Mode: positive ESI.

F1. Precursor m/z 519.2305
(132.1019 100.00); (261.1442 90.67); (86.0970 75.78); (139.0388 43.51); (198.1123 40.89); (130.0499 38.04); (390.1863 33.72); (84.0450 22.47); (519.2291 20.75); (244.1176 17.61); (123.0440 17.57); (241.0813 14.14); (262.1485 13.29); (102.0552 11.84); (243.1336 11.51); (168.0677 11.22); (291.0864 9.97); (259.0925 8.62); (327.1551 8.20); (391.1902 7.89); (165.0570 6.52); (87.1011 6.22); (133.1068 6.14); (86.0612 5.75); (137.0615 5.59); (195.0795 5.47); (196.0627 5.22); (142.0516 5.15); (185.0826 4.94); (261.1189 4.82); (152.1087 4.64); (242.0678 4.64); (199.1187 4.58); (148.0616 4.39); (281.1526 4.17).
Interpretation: C21H35N4O11+; most likely C21H34N4O11 as [M+H]+. No structure assigned. Class: Carboxylic acids and derivatives. Estimated probability 0.97. Retention 1.7 min.
Candidates for C21H34N4O11 [M+H]+, with the chance of each: CC(C)CC(NC(=O)CCC(NC(=O)CCC(NC(=O)CCC(N)C(=O)O)C(=O)O)C(=O)O)C(=O)O (in silico) (16%); none of these (84%)
Fragment ions: 519.2291 precursor; 390.1863 C16H28N3O8+; 327.1551 C15H23N2O6+; 261.1442 C11H21N2O5+; 261.1189 C9H17N4O5+; 259.0925 C10H15N2O6+; 244.1176 C11H18NO5+; 243.1336 C11H19N2O4+; 241.0813 C10H13N2O5+; 199.1187 C8H15N4O2+; 198.1123 C10H16NO3+; 185.0826 C10H9N4+; 168.0677 C11H8N2+•; 148.0616 C5H10NO4+; 139.0388 C7H7O3+; 132.1019 C6H14NO2+; 130.0499 C5H8NO3+; 123.0440 C7H7O2+; 102.0552 C4H8NO2+; 86.0970 C5H12N+; 86.0612 C4H8NO+; 84.0450 C4H6NO+

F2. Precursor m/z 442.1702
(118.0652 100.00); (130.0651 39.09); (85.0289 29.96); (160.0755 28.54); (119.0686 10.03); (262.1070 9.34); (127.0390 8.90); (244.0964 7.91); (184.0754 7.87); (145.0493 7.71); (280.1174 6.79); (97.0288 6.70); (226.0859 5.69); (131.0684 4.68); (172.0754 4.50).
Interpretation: C20H28NO10+; most likely C20H27NO10 as [M+H]+. No structure assigned. Estimated probability 0.99. Retention 1.8 min.
Fragment ions: 280.1174 C14H18NO5+; 262.1070 C14H16NO4+; 244.0964 C14H14NO3+; 226.0859 C14H12NO2+; 184.0754 C12H10NO+; 172.0754 C11H10NO+; 160.0755 C10H10NO+; 145.0493 C6H9O4+; 130.0651 C9H8N+; 127.0390 C6H7O3+; 118.0652 C8H8N+; 97.0288 C5H5O2+; 85.0289 C4H5O2+

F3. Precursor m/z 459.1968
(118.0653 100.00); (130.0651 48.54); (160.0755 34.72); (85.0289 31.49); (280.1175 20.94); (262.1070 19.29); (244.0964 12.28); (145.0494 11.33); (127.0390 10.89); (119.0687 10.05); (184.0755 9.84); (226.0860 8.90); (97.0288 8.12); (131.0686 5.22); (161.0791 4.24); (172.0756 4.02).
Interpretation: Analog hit: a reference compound | O=C(O)Cc1cn(C2OC(CO)C(O)C(O)C2OC2OC(CO)C(O)C(O)C2O)c2ccccc12 | [M+NH4]+ | delta -58.0055 | -C2H2O2. Likely C20H27NO10, observed as [M+NH4]+. The link is tentative. Retention 1.8 min.
Fragment ions: 280.1175 C14H18NO5+; 262.1070 C14H16NO4+; 244.0964 C14H14NO3+; 226.0860 C14H12NO2+; 184.0755 C12H10NO+; 172.0756 C11H10NO+; 160.0755 C10H10NO+; 145.0494 C6H9O4+; 130.0651 C9H8N+; 127.0390 C6H7O3+; 118.0653 C8H8N+; 97.0288 C5H5O2+; 85.0289 C4H5O2+

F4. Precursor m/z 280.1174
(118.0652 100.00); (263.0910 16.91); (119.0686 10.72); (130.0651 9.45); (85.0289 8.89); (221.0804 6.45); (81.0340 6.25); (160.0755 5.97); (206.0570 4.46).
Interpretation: The ion is C14H18NO5+. Estimated probability 1.00. Possibly an in-source product of F3. Retention 1.8 min.
Fragment ions: 263.0910 C14H15O5+; 221.0804 C12H13O4+; 160.0755 C10H10NO+; 130.0651 C9H8N+; 118.0652 C8H8N+; 85.0289 C4H5O2+; 81.0340 C5H5O+

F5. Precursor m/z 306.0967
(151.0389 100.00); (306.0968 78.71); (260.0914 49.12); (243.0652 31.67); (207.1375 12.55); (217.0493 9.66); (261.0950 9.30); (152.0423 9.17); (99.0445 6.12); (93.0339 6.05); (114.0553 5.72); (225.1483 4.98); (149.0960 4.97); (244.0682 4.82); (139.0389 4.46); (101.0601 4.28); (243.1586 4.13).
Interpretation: Ion formula probably C15H16NO6+. Estimated probability 0.83. Retention 2.0 min.
Fragment ions: 306.0968 precursor; 260.0914 C14H14NO4+; 243.0652 C14H11O4+; 217.0493 C12H9O4+; 151.0389 C8H7O3+; 149.0960 C10H13O+; 139.0389 C7H7O3+; 114.0553 C5H8NO2+; 101.0601 C5H9O2+; 99.0445 C5H7O2+; 93.0339 C6H5O+

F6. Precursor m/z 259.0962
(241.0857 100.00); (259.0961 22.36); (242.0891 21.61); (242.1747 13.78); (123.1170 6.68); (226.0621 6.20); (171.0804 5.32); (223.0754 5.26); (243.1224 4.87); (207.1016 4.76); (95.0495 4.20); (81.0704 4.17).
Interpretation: C15H15O4+; most likely C15H14O4 as [M+H]+. No structure assigned. Estimated probability 0.94. Retention 2.3 min.
Candidates for C15H14O4 [M+H]+, with the chance of each: Okicenone, Cc1cc(O)cc2cc3c(c(O)c12)C(=O)CCC3O (7%); 3,8,9-trihydroxy-6-methyl-3,4-dihydro-2H-anthracen-1-one, Cc1cc(O)c2c(O)c3c(cc2c1)CC(O)CC3=O (3%); Beijinchrome D, CC(=O)c1c(O)cc2cccc3c2c1CC(C)(O)O3 (3%); none of these (87%)
Fragment ions: 259.0961 precursor; 241.0857 C15H13O3+; 223.0754 C15H11O2+; 171.0804 C12H11O+; 95.0495 C6H7O+; 81.0704 C6H9+

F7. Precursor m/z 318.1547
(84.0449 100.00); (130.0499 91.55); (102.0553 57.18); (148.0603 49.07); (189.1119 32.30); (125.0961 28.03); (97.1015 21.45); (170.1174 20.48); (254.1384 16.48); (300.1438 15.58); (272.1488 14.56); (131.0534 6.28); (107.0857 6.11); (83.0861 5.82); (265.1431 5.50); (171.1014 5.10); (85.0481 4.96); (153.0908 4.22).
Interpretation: C14H24NO7+; most likely C14H23NO7 as [M+H]+. No structure assigned. Class: Carboxylic acids and derivatives. Estimated probability 1.00. Retention 2.4 min.
Candidates for C14H23NO7 [M+H]+, with the chance of each: O=C(O)CCCCCCCC(=O)NC(CCC(=O)O)C(=O)O (in silico) (22%); none of these (78%)
Fragment ions: 300.1438 C14H22NO6+; 272.1488 C13H22NO5+; 254.1384 C13H20NO4+; 189.1119 C9H17O4+; 171.1014 C9H15O3+; 170.1174 C9H16NO2+; 153.0908 C9H13O2+; 148.0603 C5H10NO4+; 130.0499 C5H8NO3+; 107.0857 C8H11+; 102.0553 C4H8NO2+; 97.1015 C7H13+; 84.0449 C4H6NO+; 83.0861 C6H11+

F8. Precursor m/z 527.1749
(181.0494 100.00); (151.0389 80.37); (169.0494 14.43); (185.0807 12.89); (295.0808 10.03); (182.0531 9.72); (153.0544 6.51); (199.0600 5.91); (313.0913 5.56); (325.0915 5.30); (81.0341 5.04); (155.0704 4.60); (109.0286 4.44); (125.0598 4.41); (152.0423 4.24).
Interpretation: C24H31O13+; most likely C24H30O13 as [M+H]+. No structure assigned. Class: Tannins. Estimated probability 0.99. Retention 2.4 min.
Fragment ions: 325.0915 C15H17O8+; 313.0913 C14H17O8+; 295.0808 C14H15O7+; 199.0600 C9H11O5+; 185.0807 C9H13O4+; 181.0494 C9H9O4+; 169.0494 C8H9O4+; 155.0704 C8H11O3+; 153.0544 C8H9O3+; 151.0389 C8H7O3+; 125.0598 C7H9O2+; 109.0286 C6H5O2+; 81.0341 C5H5O+

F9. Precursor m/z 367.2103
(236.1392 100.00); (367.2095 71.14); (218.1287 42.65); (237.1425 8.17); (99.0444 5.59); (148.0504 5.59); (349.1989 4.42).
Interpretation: No confident match or formula. Retention 2.7 min.

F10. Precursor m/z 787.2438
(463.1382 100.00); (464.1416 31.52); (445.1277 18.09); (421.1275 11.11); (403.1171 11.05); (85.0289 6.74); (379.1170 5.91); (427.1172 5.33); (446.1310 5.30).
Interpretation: C38H43O18+; most likely C38H42O18 as [M+H]+. No structure assigned. Estimated probability 0.99. Retention 2.8 min.
Fragment ions: 463.1382 C26H23O8+; 445.1277 C26H21O7+; 427.1172 C26H19O6+; 421.1275 C24H21O7+; 403.1171 C24H19O6+; 379.1170 C22H19O6+; 85.0289 C4H5O2+

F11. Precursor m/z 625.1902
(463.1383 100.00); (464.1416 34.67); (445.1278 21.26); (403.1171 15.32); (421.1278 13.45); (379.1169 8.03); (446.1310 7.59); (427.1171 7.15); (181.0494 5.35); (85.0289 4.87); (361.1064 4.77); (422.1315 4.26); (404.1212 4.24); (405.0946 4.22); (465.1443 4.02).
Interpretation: C32H33O13+; most likely C32H32O13 as [M+H]+. No structure assigned. Estimated probability 0.99. Retention 3.0 min.
Fragment ions: 463.1383 C26H23O8+; 445.1278 C26H21O7+; 427.1171 C26H19O6+; 421.1278 C24H21O7+; 403.1171 C24H19O6+; 379.1169 C22H19O6+; 361.1064 C22H17O5+; 181.0494 C9H9O4+; 85.0289 C4H5O2+

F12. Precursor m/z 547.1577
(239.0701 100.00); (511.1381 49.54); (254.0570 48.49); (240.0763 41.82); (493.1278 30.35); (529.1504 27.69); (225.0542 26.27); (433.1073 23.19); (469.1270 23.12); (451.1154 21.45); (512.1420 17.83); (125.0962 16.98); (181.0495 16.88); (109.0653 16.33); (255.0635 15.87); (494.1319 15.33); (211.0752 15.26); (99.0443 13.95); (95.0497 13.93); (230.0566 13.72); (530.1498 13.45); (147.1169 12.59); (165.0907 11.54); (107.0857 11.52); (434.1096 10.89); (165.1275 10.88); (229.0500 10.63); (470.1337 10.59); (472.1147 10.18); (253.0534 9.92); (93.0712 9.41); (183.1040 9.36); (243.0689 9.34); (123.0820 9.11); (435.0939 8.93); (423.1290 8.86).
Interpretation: C30H27O10+; most likely C30H26O10 as [M+H]+. No structure assigned. Estimated probability 0.94. Retention 3.1 min.
Fragment ions: 529.1504 C30H25O9+; 511.1381 C30H23O8+; 493.1278 C30H21O7+; 472.1147 C27H20O8+•; 433.1073 C28H17O5+; 254.0570 C15H10O4+•; 239.0701 C15H11O3+; 229.0500 C13H9O4+; 225.0542 C14H9O3+; 211.0752 C14H11O2+; 181.0495 C9H9O4+; 165.1275 C11H17O+; 165.0907 C10H13O2+; 147.1169 C11H15+; 109.0653 C7H9O+; 107.0857 C8H11+; 99.0443 C5H7O2+; 95.0497 C6H7O+

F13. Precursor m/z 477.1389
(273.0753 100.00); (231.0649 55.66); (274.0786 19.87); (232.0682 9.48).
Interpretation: C23H25O11+; most likely C23H24O11 as [M+H]+. No structure assigned. Estimated probability 0.96. Retention 3.2 min.
Candidates for C23H24O11 [M+H]+, with the chance of each: CC(=O)C=C1OCc2cc3cc(O)cc(OC4OC(COC(C)=O)C(O)C(O)C4O)c3c(O)c21 (11%); CC(=O)OCC1OC(Oc2cc(O)cc3cc4c5c(c23)OCC5(O)OC(C)=C4)C(O)C(O)C1O (8%); none of these (81%)
Fragment ions: 273.0753 C15H13O5+; 231.0649 C13H11O4+

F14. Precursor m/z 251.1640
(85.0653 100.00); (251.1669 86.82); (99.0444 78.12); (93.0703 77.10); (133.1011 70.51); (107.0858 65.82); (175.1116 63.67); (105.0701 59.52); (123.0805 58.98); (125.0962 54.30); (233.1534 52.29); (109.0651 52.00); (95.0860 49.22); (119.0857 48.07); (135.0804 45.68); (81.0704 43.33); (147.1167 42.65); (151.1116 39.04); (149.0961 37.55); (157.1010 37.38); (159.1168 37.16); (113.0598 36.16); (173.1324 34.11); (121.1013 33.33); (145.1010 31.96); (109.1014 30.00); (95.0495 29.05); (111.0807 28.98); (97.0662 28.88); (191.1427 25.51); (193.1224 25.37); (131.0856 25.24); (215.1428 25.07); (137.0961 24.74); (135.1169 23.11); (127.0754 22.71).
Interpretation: No annotation. Retention 3.2 min.

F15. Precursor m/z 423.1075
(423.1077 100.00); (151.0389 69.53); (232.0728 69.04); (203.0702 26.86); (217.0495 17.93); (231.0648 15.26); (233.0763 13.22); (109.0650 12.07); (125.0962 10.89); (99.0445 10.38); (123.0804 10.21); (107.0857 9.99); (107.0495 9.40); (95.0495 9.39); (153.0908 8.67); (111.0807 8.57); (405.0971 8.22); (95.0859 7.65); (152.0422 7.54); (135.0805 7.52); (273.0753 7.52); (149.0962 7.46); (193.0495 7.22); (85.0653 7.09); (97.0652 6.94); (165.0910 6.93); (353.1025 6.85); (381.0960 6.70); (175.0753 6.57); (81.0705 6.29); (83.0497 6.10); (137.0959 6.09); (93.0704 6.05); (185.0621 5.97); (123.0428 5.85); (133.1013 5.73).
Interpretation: Ion formula probably C23H19O8+. Estimated probability 0.82. Retention 3.3 min.
Fragment ions: 423.1077 precursor; 405.0971 C23H17O7+; 381.0960 C21H17O7+; 353.1025 C20H17O6+; 273.0753 C15H13O5+; 232.0728 C13H12O4+•; 231.0648 C13H11O4+; 217.0495 C12H9O4+; 203.0702 C12H11O3+; 193.0495 C10H9O4+; 175.0753 C11H11O2+; 151.0389 C8H7O3+; 111.0807 C7H11O+; 109.0650 C7H9O+; 107.0857 C8H11+; 107.0495 C7H7O+; 99.0445 C5H7O2+; 97.0652 C6H9O+; 95.0859 C7H11+; 95.0495 C6H7O+; 93.0704 C7H9+; 85.0653 C5H9O+; 83.0497 C5H7O+; 81.0705 C6H9+

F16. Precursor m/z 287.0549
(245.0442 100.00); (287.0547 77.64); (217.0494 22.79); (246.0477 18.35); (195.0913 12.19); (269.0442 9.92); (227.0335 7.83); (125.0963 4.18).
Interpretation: The ion is C15H11O6+. Estimated probability 1.00. Retention 3.3 min.
Fragment ions: 287.0547 precursor; 269.0442 C15H9O5+; 245.0442 C13H9O5+; 227.0335 C13H7O4+; 217.0494 C12H9O4+

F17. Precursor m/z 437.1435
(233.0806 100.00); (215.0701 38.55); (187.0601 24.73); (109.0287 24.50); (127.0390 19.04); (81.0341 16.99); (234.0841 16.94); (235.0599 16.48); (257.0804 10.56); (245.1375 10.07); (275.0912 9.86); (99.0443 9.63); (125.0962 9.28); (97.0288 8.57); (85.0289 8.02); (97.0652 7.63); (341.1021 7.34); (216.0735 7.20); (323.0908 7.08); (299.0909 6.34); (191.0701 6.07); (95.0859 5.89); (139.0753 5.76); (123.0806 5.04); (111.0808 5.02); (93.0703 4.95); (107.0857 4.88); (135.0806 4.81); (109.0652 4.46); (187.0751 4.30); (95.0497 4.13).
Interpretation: C21H25O10+; most likely C21H24O10 as [M+H]+. No structure assigned. Estimated probability 0.99. Retention 3.3 min.
Candidates for C21H24O10 [M+H]+, with the chance of each: CC(=O)OCC1OC(Oc2cc(O)cc3cc(C)c(C(C)=O)c(O)c23)C(O)C(O)C1O (in silico) (19%); none of these (81%)
Fragment ions: 341.1021 C19H17O6+; 323.0908 C19H15O5+; 299.0909 C17H15O5+; 275.0912 C15H15O5+; 257.0804 C15H13O4+; 235.0599 C12H11O5+; 233.0806 C13H13O4+; 215.0701 C13H11O3+; 191.0701 C11H11O3+; 187.0751 C12H11O2+; 187.0601 C8H11O5+; 139.0753 C8H11O2+; 127.0390 C6H7O3+; 111.0808 C7H11O+; 109.0652 C7H9O+; 109.0287 C6H5O2+; 107.0857 C8H11+; 99.0443 C5H7O2+; 97.0652 C6H9O+; 97.0288 C5H5O2+; 95.0859 C7H11+; 95.0497 C6H7O+; 93.0703 C7H9+; 85.0289 C4H5O2+; 81.0341 C5H5O+

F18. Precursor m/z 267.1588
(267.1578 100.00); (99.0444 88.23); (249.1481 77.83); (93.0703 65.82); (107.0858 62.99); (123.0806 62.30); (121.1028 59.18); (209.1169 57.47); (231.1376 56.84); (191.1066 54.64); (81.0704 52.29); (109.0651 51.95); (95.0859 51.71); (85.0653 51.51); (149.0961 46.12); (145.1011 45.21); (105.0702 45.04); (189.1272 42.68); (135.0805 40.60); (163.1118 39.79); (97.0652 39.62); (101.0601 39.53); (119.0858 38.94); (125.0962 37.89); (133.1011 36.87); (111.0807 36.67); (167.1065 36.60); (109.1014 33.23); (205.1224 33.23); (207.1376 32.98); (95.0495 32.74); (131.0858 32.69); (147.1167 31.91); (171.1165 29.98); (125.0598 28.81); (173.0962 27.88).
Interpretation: Unassigned. Retention 3.4 min.

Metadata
Listed for the study as a whole: Homo sapiens, environmental samples
MS platform: Orbitrap (Q-Exactive)
Preparation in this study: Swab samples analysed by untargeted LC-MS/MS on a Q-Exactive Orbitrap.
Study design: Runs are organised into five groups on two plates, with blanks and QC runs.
Material: swab
